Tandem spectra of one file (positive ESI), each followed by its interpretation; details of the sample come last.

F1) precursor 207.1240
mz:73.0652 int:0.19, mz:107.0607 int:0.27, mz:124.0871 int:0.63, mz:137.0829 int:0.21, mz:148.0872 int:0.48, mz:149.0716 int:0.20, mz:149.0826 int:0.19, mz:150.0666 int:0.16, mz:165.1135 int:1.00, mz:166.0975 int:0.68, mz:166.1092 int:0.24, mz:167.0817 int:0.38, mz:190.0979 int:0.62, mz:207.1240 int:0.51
The ion is C10H15N4O+. Retention time: 8.2 min.

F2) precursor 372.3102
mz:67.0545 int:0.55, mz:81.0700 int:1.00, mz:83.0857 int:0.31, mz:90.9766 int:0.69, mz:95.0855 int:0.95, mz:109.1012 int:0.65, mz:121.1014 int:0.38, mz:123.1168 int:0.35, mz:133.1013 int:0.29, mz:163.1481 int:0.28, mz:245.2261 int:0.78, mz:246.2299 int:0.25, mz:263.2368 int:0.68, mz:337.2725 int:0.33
The ion is C21H42NO4+. Retention time: 6.3 min.

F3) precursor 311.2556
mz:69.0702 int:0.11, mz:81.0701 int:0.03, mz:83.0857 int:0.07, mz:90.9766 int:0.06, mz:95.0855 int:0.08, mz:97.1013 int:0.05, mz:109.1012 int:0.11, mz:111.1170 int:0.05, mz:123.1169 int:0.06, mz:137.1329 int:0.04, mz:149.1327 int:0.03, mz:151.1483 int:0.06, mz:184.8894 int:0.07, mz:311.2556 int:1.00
C17H36NaO3+; most likely C17H36O3 as [M+Na]+. No structure assigned. This ion alone may not settle the call. Retention time: 6.4 min.

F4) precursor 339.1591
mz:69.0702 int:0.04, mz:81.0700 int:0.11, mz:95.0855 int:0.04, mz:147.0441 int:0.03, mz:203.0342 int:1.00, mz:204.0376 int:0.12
Level 2: Bergamottin | C21H22O4 | [M+H]+ | CC(C)=CCCC(C)=CCOc1c2ccoc2cc2oc(=O)ccc12. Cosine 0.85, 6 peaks. Retention time: 6.3 min.

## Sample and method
Source: Homo sapiens
MS platform: Q Exactive
Study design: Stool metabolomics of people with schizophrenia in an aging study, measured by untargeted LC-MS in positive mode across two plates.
Material: stool
Clinical group: schizophrenia
Method: positive mode, Q Exactive
Study: Schizophrenia and aging study
Tags: Metabolomics, Stool, LC/MS
Accession: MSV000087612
